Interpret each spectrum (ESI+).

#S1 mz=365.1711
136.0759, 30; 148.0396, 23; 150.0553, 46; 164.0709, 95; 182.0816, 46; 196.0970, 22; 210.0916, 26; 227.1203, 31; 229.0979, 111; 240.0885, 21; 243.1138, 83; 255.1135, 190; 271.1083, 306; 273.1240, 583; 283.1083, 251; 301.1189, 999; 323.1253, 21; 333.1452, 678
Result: Ion C18H25N2O6+, likely [M+H]+ of C18H24N2O6; structure open. Confidence 0.95. RT = 5.2 min.
Peaks:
m/z 150.0553 C8H8NO2+
m/z 164.0709 C9H10NO2+
m/z 182.0816 C9H12NO3+
m/z 229.0979 C13H13N2O2+
m/z 243.1138 C14H15N2O2+
m/z 255.1135 C15H15N2O2+
m/z 271.1083 C15H15N2O3+ loss of C3H10O3
m/z 273.1240 C15H17N2O3+ loss of C3H8O3
m/z 283.1083 C16H15N2O3+ loss of C2H10O3
m/z 301.1189 C16H17N2O4+ loss of C2H8O2
m/z 333.1452 C17H21N2O5+ loss of CH4O

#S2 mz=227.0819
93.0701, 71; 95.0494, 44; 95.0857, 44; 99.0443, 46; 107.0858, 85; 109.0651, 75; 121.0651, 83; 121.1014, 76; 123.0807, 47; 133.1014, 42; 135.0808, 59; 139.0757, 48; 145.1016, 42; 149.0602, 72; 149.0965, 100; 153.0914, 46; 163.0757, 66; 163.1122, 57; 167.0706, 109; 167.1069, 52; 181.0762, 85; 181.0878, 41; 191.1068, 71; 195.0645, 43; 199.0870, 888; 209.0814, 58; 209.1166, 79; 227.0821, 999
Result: Ion C13H11N2O2+, likely [M+H]+ of C13H10N2O2; structure open. Confidence 0.98. RT = 4.0 min.
Peaks:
m/z 95.0494 C6H7O+
m/z 99.0443 C5H7O2+
m/z 149.0602 C9H9O2+ loss of C4H2N2
m/z 181.0762 C12H9N2+ loss of CH2O2
m/z 199.0870 C12H11N2O+ loss of CO
m/z 227.0821 C13H11N2O2+ (precursor)

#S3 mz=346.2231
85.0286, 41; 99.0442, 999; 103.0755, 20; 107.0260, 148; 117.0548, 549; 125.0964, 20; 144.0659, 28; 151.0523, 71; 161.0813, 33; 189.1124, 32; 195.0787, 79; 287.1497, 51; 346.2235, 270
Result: Composition C17H32NO6+; not identified further. Confidence 0.98. RT = 5.7 min.
Peaks:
m/z 85.0286 C4H5O2+
m/z 99.0442 C5H7O2+
m/z 117.0548 C5H9O3+
m/z 287.1497 C14H23O6+ loss of C3H9N
m/z 346.2235 C17H32NO6+ (precursor)

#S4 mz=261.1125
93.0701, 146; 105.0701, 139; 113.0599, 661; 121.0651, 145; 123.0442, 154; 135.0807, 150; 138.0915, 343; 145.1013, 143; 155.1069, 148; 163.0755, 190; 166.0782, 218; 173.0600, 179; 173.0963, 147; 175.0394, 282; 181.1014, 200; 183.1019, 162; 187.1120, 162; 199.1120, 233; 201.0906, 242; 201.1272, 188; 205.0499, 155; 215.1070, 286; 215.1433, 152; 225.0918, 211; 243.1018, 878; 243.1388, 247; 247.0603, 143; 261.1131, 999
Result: Composition C15H17O4+; not identified further. Confidence 0.99. RT = 5.8 min.
Peaks:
m/z 93.0701 C7H9+
m/z 105.0701 C8H9+
m/z 113.0599 C6H9O2+
m/z 121.0651 C8H9O+
m/z 123.0442 C7H7O2+
m/z 135.0807 C9H11O+
m/z 145.1013 C11H13+
m/z 163.0755 C10H11O2+ loss of C5H6O2
m/z 166.0782 C13H10+•
m/z 173.0600 C11H9O2+ loss of C4H8O2
m/z 173.0963 C12H13O+ loss of C3H4O3
m/z 175.0394 C10H7O3+ loss of C5H10O
m/z 181.1014 C14H13+ loss of CH4O4
m/z 187.1120 C13H15O+ loss of C2H2O3
m/z 199.1120 C14H15O+ loss of CH2O3
m/z 201.0906 C13H13O2+ loss of C2H4O2
m/z 205.0499 C11H9O4+ loss of C4H8
m/z 215.1070 C14H15O2+ loss of CH2O2
m/z 225.0918 C15H13O2+ loss of 2 H2O
m/z 243.1018 C15H15O3+ loss of H2O
m/z 261.1131 C15H17O4+ (precursor)

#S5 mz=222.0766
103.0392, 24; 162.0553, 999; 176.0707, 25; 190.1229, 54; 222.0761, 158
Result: Ion C11H12NO4+, likely [M+H]+ of C11H11NO4; structure open. Class: Indoles and derivatives. Confidence 0.94. RT = 4.3 min.
Ranked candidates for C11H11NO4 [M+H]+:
Methyl 5-hydroxyoxindole-3-acetate, COC(=O)CC1C(=O)Nc2ccc(O)cc21 0.11
3,5-dihydroxy-3-(2-oxopropyl)-1H-indol-2-one, CC(=O)CC1(O)C(=O)Nc2ccc(O)cc21 0.05
other 0.84
Peaks:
m/z 162.0553 C9H8NO2+ loss of C2H4O2
m/z 222.0761 C11H12NO4+ (precursor)

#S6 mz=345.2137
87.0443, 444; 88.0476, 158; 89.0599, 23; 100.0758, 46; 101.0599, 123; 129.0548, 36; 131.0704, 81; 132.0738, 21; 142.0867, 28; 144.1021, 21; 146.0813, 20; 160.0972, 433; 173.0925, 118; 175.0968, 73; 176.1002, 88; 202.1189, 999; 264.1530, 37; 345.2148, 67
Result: Composition C15H29N4O5+; not identified further. Confidence 0.93. RT = 4.0 min.
Peaks:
m/z 87.0443 C4H7O2+
m/z 100.0758 C5H10NO+
m/z 101.0599 C5H9O2+
m/z 131.0704 C6H11O3+
m/z 160.0972 C7H14NO3+
m/z 173.0925 C7H13N2O3+
m/z 175.0968 C8H15O4+
m/z 202.1189 C8H16N3O3+
m/z 345.2148 C15H29N4O5+ (precursor)

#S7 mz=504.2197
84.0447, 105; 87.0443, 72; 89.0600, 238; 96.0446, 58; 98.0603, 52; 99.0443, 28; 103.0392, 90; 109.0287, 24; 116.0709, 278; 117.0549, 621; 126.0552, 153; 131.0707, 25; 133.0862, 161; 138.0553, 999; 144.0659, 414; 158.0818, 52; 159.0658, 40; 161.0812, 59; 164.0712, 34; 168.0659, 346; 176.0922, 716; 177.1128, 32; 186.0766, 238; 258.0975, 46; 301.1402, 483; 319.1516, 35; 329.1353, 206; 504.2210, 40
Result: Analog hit: (anNAM)-Ae | CC(=O)NC1C2OCC(O2)C(O)C1OC(C)C(=O)NC(C)C(=O)NC(CCC(=O)O)C(=O)O | [M+H]+ | delta +28.0313 | +C2H4. That gives C21H33N3O11 ([M+H]+). The scaffold is a hypothesis. RT = 4.3 min.
Peaks:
m/z 98.0603 C5H8NO+
m/z 116.0709 C5H10NO2+
m/z 126.0552 C6H8NO2+
m/z 138.0553 C7H8NO2+
m/z 144.0659 C6H10NO3+
m/z 158.0818 C7H12NO3+
m/z 168.0659 C8H10NO3+
m/z 176.0922 C7H14NO4+
m/z 186.0766 C8H12NO4+
m/z 258.0975 C11H16NO6+
m/z 301.1402 C13H21N2O6+
m/z 329.1353 C14H21N2O7+
m/z 504.2210 C21H34N3O11+ (precursor)

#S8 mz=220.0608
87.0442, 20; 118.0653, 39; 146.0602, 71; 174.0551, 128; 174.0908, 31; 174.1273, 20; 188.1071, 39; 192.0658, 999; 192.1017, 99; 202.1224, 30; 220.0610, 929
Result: Ion C11H10NO4+, likely [M+H]+ of C11H9NO4; structure open. Confidence 0.96. RT = 3.7 min.
Ranked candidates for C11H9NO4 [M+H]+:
4-hydroxy-8-methoxyquinoline-2-carboxylic acid, COc1cccc2c(O)cc(C(=O)O)nc12 0.42
COc1cc(C(=O)O)nc2c(O)cccc12 0.04
7-Methoxy-4-oxo-1,4-dihydroquinoline-2-carboxylic acid, COc1ccc2c(=O)cc(C(=O)O)[nH]c2c1 0.04
6-Methoxykynurenic acid, COc1ccc2[nH]c(C(=O)O)cc(=O)c2c1 0.03
other 0.47
Peaks:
m/z 146.0602 C9H8NO+ loss of C2H2O3
m/z 174.0551 C10H8NO2+ loss of CH2O2
m/z 192.0658 C10H10NO3+ loss of CO
m/z 220.0610 C11H10NO4+ (precursor)

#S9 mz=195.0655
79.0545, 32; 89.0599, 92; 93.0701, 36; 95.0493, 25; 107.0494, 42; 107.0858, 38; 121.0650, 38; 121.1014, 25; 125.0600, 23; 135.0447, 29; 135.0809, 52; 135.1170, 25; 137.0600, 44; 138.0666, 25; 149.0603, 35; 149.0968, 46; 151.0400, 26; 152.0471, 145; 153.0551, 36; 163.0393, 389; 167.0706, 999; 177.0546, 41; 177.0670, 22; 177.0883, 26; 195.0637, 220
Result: Composition C10H11O4+; not identified further. Confidence 1.00. RT = 3.2 min.
Peaks:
m/z 107.0494 C7H7O+ loss of C3H4O3
m/z 137.0600 C8H9O2+ loss of C2H2O2
m/z 152.0471 C8H8O3+•
m/z 163.0393 C9H7O3+ loss of CH4O
m/z 167.0706 C9H11O3+ loss of CO
m/z 177.0546 C10H9O3+ loss of H2O
m/z 195.0637 C10H11O4+ (precursor)

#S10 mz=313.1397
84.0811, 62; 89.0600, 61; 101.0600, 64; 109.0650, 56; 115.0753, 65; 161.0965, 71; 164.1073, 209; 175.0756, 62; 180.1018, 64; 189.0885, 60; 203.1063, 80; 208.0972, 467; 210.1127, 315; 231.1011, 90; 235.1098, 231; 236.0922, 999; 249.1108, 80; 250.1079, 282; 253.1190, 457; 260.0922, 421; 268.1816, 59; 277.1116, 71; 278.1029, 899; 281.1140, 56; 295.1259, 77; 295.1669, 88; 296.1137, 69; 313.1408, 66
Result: Composition C14H21N2O6+; not identified further. Class: Carboxylic acids and derivatives. Confidence 0.99. RT = 3.6 min.
Peaks:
m/z 84.0811 C5H10N+
m/z 89.0600 C4H9O2+
m/z 101.0600 C5H9O2+
m/z 109.0650 C7H9O+
m/z 115.0753 C6H11O2+
m/z 161.0965 C11H13O+
m/z 164.1073 C10H14NO+
m/z 175.0756 C11H11O2+
m/z 180.1018 C10H14NO2+
m/z 203.1063 C13H15O2+
m/z 208.0972 C11H14NO3+
m/z 210.1127 C11H16NO3+
m/z 236.0922 C12H14NO4+ loss of C2H7NO2
m/z 250.1079 C13H16NO4+ loss of CH5NO2
m/z 253.1190 C12H17N2O4+ loss of C2H4O2
m/z 260.0922 C14H14NO4+ loss of 2 H2O + NH3
m/z 278.1029 C14H16NO5+ loss of H2O + NH3
m/z 281.1140 C13H17N2O5+ loss of CH4O
m/z 296.1137 C14H18NO6+ loss of NH3
m/z 313.1408 C14H21N2O6+ (precursor)

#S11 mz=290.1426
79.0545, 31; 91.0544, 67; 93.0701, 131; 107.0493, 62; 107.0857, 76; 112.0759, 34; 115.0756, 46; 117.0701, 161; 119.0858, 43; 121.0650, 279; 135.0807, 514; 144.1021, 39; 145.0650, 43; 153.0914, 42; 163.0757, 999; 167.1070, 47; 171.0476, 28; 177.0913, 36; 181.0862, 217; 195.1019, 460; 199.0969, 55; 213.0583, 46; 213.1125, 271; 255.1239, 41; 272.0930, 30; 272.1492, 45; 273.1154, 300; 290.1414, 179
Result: Formula only (level 4): ion C13H24NO4S+; adduct uncertain. RT = 5.0 min.
Peaks:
m/z 91.0544 C7H7+
m/z 93.0701 C7H9+
m/z 107.0493 C7H7O+
m/z 107.0857 C8H11+
m/z 115.0756 C6H11O2+
m/z 117.0701 C9H9+
m/z 119.0858 C9H11+
m/z 121.0650 C8H9O+
m/z 135.0807 C9H11O+
m/z 145.0650 C10H9O+
m/z 153.0914 C9H13O2+
m/z 163.0757 C10H11O2+
m/z 167.1070 C10H15O2+
m/z 181.0862 C10H13O3+
m/z 195.1019 C11H15O3+ loss of C2H9NOS
m/z 199.0969 C10H15O4+ loss of C3H9NS
m/z 213.0583 C10H13O3S+ loss of C3H11NO
m/z 213.1125 C11H17O4+ loss of C2H7NS
m/z 273.1154 C13H21O4S+ loss of NH3
m/z 290.1414 C13H24NO4S+ (precursor)

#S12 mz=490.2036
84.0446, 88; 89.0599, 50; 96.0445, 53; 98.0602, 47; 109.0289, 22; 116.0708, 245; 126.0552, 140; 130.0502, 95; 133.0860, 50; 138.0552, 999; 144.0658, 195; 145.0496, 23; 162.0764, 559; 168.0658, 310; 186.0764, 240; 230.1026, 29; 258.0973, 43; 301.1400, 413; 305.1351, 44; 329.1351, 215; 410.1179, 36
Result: Ion C20H32N3O11+, likely [M+H]+ of C20H31N3O11; structure open. Class: Carboxylic acids and derivatives. Confidence 0.90. RT = 3.6 min.
Ranked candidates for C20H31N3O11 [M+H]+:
COC(=O)CCC(NC(=O)C(C)NC(=O)C(C)OC1C(O)C2COC(O2)C1NC(C)=O)C(=O)O (in silico) 0.13
other 0.87
Peaks:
m/z 84.0446 C4H6NO+
m/z 89.0599 C4H9O2+
m/z 96.0445 C5H6NO+
m/z 98.0602 C5H8NO+
m/z 116.0708 C5H10NO2+
m/z 126.0552 C6H8NO2+
m/z 130.0502 C5H8NO3+
m/z 133.0860 C6H13O3+
m/z 138.0552 C7H8NO2+
m/z 144.0658 C6H10NO3+
m/z 162.0764 C6H12NO4+
m/z 168.0658 C8H10NO3+
m/z 186.0764 C8H12NO4+
m/z 258.0973 C11H16NO6+
m/z 301.1400 C13H21N2O6+
m/z 305.1351 C12H21N2O7+
m/z 329.1351 C14H21N2O7+

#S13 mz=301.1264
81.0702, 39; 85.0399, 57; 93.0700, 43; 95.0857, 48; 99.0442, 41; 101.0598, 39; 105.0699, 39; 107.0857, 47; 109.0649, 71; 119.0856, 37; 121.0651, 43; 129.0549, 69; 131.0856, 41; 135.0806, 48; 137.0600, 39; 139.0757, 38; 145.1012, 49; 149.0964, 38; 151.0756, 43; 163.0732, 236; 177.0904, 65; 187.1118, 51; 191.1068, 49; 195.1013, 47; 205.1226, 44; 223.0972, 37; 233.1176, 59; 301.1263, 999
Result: Ion C12H22NaO7+, likely [M+Na]+ of C12H22O7; structure open. This ion alone may not settle the call. Confidence 0.91. RT = 5.3 min.
Peaks:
m/z 81.0702 C6H9+
m/z 93.0700 C7H9+
m/z 95.0857 C7H11+
m/z 99.0442 C5H7O2+
m/z 101.0598 C5H9O2+
m/z 105.0699 C8H9+
m/z 107.0857 C8H11+
m/z 109.0649 C7H9O+
m/z 119.0856 C9H11+
m/z 121.0651 C8H9O+
m/z 129.0549 C6H9O3+
m/z 131.0856 C10H11+
m/z 135.0806 C9H11O+
m/z 137.0600 C8H9O2+
m/z 139.0757 C8H11O2+
m/z 145.1012 C11H13+
m/z 149.0964 C10H13O+
m/z 151.0756 C9H11O2+
m/z 163.0732 C8H12NaO2+
m/z 177.0904 C11H13O2+
m/z 195.1013 C11H15O3+
m/z 223.0972 C12H15O4+ loss of H7NaO3
m/z 301.1263 C12H22NaO7+ (precursor)

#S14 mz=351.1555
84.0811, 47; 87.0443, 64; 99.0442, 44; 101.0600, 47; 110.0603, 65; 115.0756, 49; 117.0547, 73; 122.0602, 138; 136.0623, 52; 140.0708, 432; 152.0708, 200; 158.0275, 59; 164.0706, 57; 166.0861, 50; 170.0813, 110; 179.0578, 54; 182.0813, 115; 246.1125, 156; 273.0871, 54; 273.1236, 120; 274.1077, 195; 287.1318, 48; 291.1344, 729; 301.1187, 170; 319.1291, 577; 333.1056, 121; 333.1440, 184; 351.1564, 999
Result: Composition C17H23N2O6+; not identified further. Confidence 0.99. RT = 3.6 min.
Peaks:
m/z 84.0811 C5H10N+
m/z 87.0443 C4H7O2+
m/z 99.0442 C5H7O2+
m/z 101.0600 C5H9O2+
m/z 110.0603 C6H8NO+
m/z 115.0756 C6H11O2+
m/z 117.0547 C5H9O3+
m/z 122.0602 C7H8NO+
m/z 140.0708 C7H10NO2+
m/z 152.0708 C8H10NO2+
m/z 164.0706 C9H10NO2+
m/z 166.0861 C9H12NO2+
m/z 170.0813 C8H12NO3+
m/z 182.0813 C9H12NO3+
m/z 246.1125 C14H16NO3+
m/z 273.0871 C14H13N2O4+ loss of C3H10O2
m/z 273.1236 C15H17N2O3+ loss of C2H6O3
m/z 274.1077 C15H16NO4+ loss of C2H7NO2
m/z 291.1344 C15H19N2O4+ loss of C2H4O2
m/z 301.1187 C16H17N2O4+ loss of CH6O2
m/z 319.1291 C16H19N2O5+ loss of CH4O
m/z 351.1564 C17H23N2O6+ (precursor)

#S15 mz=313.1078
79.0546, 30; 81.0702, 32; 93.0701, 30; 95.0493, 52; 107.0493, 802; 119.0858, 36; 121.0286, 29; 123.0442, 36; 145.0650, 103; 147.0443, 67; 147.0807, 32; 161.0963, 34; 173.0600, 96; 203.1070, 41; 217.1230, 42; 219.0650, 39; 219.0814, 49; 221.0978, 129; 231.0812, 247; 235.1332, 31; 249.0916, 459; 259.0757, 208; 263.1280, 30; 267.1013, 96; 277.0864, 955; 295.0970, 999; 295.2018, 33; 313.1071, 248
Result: Composition C18H17O5+; not identified further. Confidence 1.00. RT = 5.7 min.
Peaks:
m/z 95.0493 C6H7O+
m/z 107.0493 C7H7O+
m/z 145.0650 C10H9O+
m/z 147.0443 C9H7O2+
m/z 173.0600 C11H9O2+
m/z 219.0814 C16H11O+ loss of C2H6O4
m/z 231.0812 C17H11O+ loss of CH6O4
m/z 249.0916 C17H13O2+ loss of CH2O2 + H2O
m/z 259.0757 C18H11O2+ loss of 3 H2O
m/z 267.1013 C17H15O3+ loss of CH2O2
m/z 277.0864 C18H13O3+ loss of 2 H2O
m/z 295.0970 C18H15O4+ loss of H2O
m/z 313.1071 C18H17O5+ (precursor)

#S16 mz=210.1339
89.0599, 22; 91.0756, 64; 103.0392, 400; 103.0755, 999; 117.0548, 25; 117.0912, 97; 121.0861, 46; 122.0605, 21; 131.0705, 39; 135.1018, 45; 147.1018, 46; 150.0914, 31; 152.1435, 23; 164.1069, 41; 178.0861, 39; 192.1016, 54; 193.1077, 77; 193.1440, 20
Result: Ion C8H20NO5+, likely [M+NH4]+ of C8H16O5; structure open. Confidence 0.94. RT = 3.1 min.
Peaks:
m/z 91.0756 C4H11O2+
m/z 103.0392 C4H7O3+
m/z 103.0755 C5H11O2+
m/z 117.0912 C6H13O2+ loss of C2H7NO3
m/z 121.0861 C5H13O3+ loss of C3H7NO2
m/z 135.1018 C6H15O3+ loss of C2H5NO2
m/z 147.1018 C7H15O3+ loss of CH5NO2
m/z 193.1077 C8H17O5+ loss of NH3

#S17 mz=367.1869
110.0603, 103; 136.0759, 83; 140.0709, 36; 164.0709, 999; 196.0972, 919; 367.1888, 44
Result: Composition C18H27N2O6+; not identified further. Confidence 0.91. RT = 4.6 min.
Peaks:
m/z 110.0603 C6H8NO+
m/z 136.0759 C8H10NO+
m/z 164.0709 C9H10NO2+
m/z 196.0972 C10H14NO3+
m/z 367.1888 C18H27N2O6+ (precursor)

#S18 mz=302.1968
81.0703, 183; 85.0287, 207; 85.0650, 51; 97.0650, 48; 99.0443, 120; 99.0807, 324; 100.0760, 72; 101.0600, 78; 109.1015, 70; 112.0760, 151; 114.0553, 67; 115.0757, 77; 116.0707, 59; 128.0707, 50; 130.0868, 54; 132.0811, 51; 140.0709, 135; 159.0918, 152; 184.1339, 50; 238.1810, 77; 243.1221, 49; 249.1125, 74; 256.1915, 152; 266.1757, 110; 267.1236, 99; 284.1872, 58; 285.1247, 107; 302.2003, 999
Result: Unknown. RT = 4.1 min

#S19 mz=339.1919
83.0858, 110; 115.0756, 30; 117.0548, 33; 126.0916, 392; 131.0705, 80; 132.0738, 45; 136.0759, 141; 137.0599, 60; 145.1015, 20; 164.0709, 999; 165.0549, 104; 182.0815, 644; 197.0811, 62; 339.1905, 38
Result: The ion is best explained as C17H27N2O5+. RT = 5.6 min.
Peaks:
m/z 83.0858 C6H11+
m/z 126.0916 C7H12NO+
m/z 131.0705 C6H11O3+
m/z 136.0759 C8H10NO+
m/z 137.0599 C8H9O2+
m/z 164.0709 C9H10NO2+
m/z 165.0549 C9H9O3+
m/z 182.0815 C9H12NO3+
m/z 197.0811 C10H13O4+
m/z 339.1905 C17H27N2O5+ (precursor)

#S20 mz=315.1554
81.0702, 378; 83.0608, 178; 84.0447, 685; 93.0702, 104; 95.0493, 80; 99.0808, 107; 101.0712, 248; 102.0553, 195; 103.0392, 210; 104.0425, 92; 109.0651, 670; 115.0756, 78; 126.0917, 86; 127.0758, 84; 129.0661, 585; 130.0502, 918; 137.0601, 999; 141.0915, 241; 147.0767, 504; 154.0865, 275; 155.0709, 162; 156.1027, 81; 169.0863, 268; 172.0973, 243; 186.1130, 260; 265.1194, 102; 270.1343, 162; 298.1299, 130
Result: Ion C14H23N2O6+, likely [M+H]+ of C14H22N2O6; structure open. Class: Carboxylic acids and derivatives. Confidence 0.94. RT = 3.8 min.
Peaks:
m/z 81.0702 C6H9+
m/z 83.0608 C4H7N2+
m/z 84.0447 C4H6NO+
m/z 93.0702 C7H9+
m/z 95.0493 C6H7O+
m/z 99.0808 C6H11O+
m/z 101.0712 C4H9N2O+
m/z 102.0553 C4H8NO2+
m/z 103.0392 C4H7O3+
m/z 109.0651 C7H9O+
m/z 115.0756 C6H11O2+
m/z 126.0917 C7H12NO+
m/z 127.0758 C7H11O2+
m/z 129.0661 C5H9N2O2+
m/z 130.0502 C5H8NO3+
m/z 137.0601 C8H9O2+
m/z 141.0915 C8H13O2+
m/z 147.0767 C5H11N2O3+
m/z 154.0865 C8H12NO2+
m/z 155.0709 C8H11O3+
m/z 156.1027 C8H14NO2+
m/z 169.0863 C9H13O3+
m/z 172.0973 C8H14NO3+
m/z 186.1130 C9H16NO3+
m/z 265.1194 C13H17N2O4+ loss of CH6O2
m/z 270.1343 C13H20NO5+ loss of CH3NO
m/z 298.1299 C14H20NO6+ loss of NH3

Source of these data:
Source given for the study: environmental samples
Acquired on: Q Exactive
Preparation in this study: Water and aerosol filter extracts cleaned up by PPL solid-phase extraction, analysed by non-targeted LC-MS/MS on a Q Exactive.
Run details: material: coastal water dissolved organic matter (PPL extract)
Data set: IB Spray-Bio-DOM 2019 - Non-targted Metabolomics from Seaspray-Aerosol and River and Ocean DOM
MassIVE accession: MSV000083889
